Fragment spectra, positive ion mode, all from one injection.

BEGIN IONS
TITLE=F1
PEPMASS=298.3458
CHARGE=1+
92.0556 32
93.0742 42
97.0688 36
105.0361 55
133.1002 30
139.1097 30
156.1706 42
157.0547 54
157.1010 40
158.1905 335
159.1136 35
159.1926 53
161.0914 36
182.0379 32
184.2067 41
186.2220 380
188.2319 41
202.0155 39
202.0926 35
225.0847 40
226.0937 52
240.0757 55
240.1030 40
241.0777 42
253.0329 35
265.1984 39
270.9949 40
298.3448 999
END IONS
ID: Ion formula C20H44N+; adduct and structure open. Estimated probability 0.98. Observed at 432 s.
Peak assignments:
- 158.1905 C10H24N+
- 186.2220 C12H28N+
- 298.3448 precursor

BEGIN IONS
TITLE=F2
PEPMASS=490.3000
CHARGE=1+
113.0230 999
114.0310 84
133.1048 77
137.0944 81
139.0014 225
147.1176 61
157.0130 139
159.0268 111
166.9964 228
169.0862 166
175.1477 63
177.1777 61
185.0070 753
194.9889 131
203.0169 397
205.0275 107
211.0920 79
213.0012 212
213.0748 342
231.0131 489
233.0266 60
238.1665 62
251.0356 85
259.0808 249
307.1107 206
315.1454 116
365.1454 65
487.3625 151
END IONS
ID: C24H44NO9+; most likely C24H40O9 as [M+NH4]+. No structure assigned. Class: Carboxylic acids and derivatives. Estimated probability 0.92. Observed at 502 s.
Possible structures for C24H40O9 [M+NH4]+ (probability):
- tetrakis(2-methylpropyl) oxolane-2,3,4,5-tetracarboxylate, CC(C)COC(=O)C1OC(C(=O)OCC(C)C)C(C(=O)OCC(C)C)C1C(=O)OCC(C)C (0.08)
- tetrabutyl oxolane-2,3,4,5-tetracarboxylate, CCCCOC(=O)C1OC(C(=O)OCCCC)C(C(=O)OCCCC)C1C(=O)OCCCC (0.08)
- something else (0.84)
Peak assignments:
- 113.0230 C5H5O3+
- 157.0130 C6H5O5+
- 169.0862 C9H13O3+
- 175.1477 C13H19+
- 185.0070 C7H5O6+
- 213.0748 C10H13O5+
- 231.0131 C8H7O8+
- 259.0808 C11H15O7+

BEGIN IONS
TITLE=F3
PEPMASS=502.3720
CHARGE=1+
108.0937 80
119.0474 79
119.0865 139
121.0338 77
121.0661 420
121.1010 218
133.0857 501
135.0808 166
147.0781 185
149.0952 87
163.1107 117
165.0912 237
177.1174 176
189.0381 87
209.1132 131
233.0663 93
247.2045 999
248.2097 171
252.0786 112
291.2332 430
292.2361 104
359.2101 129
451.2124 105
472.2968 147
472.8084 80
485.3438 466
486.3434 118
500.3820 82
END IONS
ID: Ion formula C27H52NO7+; adduct and structure open. Estimated probability 0.96. Observed at 445 s.
Possible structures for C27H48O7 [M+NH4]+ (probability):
- CCCCCCCCCc1ccc(OCCOCCOCCOCCOCCOCCO)cc1 (0.38)
- CCCCCCCCCc1ccccc1OCCOCCOCCOCCOCCOCCO (0.21)
- something else (0.41)
Peak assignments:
- 121.1010 C9H13+
- 135.0808 C9H11O+
- 149.0952 C10H13O+
- 163.1107 C11H15O+
- 165.0912 C10H13O2+
- 189.0381 C7H9O6+
- 247.2045 C17H27O+
- 485.3438 C27H49O7+ (NH3 lost)
- 486.3434 C26H48NO7+ (CH4 lost)

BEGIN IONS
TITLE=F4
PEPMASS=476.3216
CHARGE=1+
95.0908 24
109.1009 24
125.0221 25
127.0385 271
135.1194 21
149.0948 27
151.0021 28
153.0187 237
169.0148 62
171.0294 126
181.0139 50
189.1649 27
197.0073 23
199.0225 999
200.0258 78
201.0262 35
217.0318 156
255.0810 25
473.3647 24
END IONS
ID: C24H46NO8+; most likely C24H42O8 as [M+NH4]+. No structure assigned. Estimated probability 0.92. Observed at 516 s.
Possible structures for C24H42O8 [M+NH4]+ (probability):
- tetrabutyl butane-1,2,3,4-tetracarboxylate, CCCCOC(=O)CC(C(=O)OCCCC)C(CC(=O)OCCCC)C(=O)OCCCC (0.08)
- tetratert-butyl butane-1,2,3,4-tetracarboxylate, CC(C)(C)OC(=O)CC(C(=O)OC(C)(C)C)C(CC(=O)OC(C)(C)C)C(=O)OC(C)(C)C (0.06)
- something else (0.86)
Peak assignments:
- 127.0385 C6H7O3+
- 153.0187 C7H5O4+
- 199.0225 C8H7O6+

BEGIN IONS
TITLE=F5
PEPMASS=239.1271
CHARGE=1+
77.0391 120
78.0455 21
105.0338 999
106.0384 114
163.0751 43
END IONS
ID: C13H19O4+; most likely C13H18O4 as [M+H]+. No structure assigned. Class: Benzene and substituted derivatives. Estimated probability 0.99. Observed at 284 s.
Possible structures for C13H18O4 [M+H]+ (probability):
- 1-(2-hydroxypropoxy)propan-2-yl benzoate, CC(O)COCC(C)OC(=O)c1ccccc1 (0.12)
- 3-(3-hydroxypropoxy)propyl benzoate, O=C(OCCCOCCCO)c1ccccc1 (0.09)
- 2-(2-hydroxypropoxy)propyl benzoate, CC(O)COC(C)COC(=O)c1ccccc1 (0.08)
- 1-(1-hydroxypropan-2-yloxy)propan-2-yl benzoate, CC(CO)OCC(C)OC(=O)c1ccccc1 (0.05)
- 2-(1-hydroxypropan-2-yloxy)propyl benzoate, CC(CO)OC(C)COC(=O)c1ccccc1 (0.04)
- something else (0.62)
Peak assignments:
- 77.0391 C6H5+
- 105.0338 C7H5O+
- 163.0751 C10H11O2+ (C3H8O2 lost)

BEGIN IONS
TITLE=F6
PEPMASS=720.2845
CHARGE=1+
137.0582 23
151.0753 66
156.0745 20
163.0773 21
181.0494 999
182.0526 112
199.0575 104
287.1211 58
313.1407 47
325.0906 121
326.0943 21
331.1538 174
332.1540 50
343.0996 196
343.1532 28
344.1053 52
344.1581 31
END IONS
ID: C35H46NO15+; most likely C35H42O15 as [M+NH4]+. No structure assigned. Class: Tannins. Estimated probability 0.97. Observed at 257 s.
Possible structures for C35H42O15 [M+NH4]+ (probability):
- COc1cc(C2Oc3c(OC)cc(CCCO)cc3C2COC2OC(COC(=O)c3cc(OC)c(O)c(OC)c3)C(O)C(O)C2O)ccc1O (in silico) (0.15)
- COc1cc(C2Oc3c(OC)cc(CCCO)cc3C2CO)ccc1OC1OC(COC(=O)c2cc(OC)c(O)c(OC)c2)C(O)C(O)C1O (in silico) (0.06)
- something else (0.79)
Peak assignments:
- 151.0753 C9H11O2+
- 181.0494 C9H9O4+
- 325.0906 C15H17O8+
- 331.1538 C19H23O5+
- 332.1540 C11H26NO10+
- 343.0996 C15H19O9+

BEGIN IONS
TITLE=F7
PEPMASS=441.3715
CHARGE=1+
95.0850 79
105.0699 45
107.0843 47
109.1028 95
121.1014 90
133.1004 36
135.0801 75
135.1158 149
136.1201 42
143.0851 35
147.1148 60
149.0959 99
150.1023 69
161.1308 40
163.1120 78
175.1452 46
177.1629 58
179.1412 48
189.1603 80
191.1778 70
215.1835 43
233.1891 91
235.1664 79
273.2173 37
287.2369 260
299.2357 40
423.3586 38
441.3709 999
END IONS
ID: Ion formula C30H49O2+; adduct and structure open. Class: Prenol lipids. Estimated probability 1.00. Observed at 566 s.
Possible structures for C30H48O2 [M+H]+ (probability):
- 11-oxo-alpha-amyrin, CC1CCC2(C)CCC3(C)C(=CC(=O)C4C5(C)CCC(O)C(C)(C)C5CCC43C)C2C1C (0.13)
- something else (0.87)
Peak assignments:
- 95.0850 C7H11+
- 105.0699 C8H9+
- 107.0843 C8H11+
- 121.1014 C9H13+
- 133.1004 C10H13+
- 135.0801 C9H11O+
- 135.1158 C10H15+
- 143.0851 C11H11+
- 149.0959 C10H13O+
- 163.1120 C11H15O+
- 177.1629 C13H21+
- 233.1891 C16H25O+
- 287.2369 C20H31O+
- 299.2357 C21H31O+
- 441.3709 precursor

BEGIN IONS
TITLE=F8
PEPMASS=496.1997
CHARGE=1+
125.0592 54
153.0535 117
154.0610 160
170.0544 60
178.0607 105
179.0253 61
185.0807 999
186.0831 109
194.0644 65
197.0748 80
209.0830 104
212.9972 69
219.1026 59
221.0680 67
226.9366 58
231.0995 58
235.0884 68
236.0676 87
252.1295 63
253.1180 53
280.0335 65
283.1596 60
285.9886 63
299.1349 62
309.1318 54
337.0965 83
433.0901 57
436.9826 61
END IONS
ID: C20H34NO13+; most likely C20H30O13 as [M+NH4]+. No structure assigned. Estimated probability 0.93. Observed at 177 s.
Peak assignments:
- 125.0592 C7H9O2+
- 153.0535 C8H9O3+
- 185.0807 C9H13O4+
- 194.0644 C6H12NO6+
- 209.0830 C14H11NO+•
- 337.0965 C9H21O13+

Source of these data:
Sample origin: Homo sapiens
Mass spectrometer: maXis
Study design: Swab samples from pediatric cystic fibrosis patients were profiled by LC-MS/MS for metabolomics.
Method: maXis LC-MS/MS
Clinical group: pediatric cystic fibrosis
Dataset: Pediatric CF samples
Keywords: Cystic fibrosis, pediatric
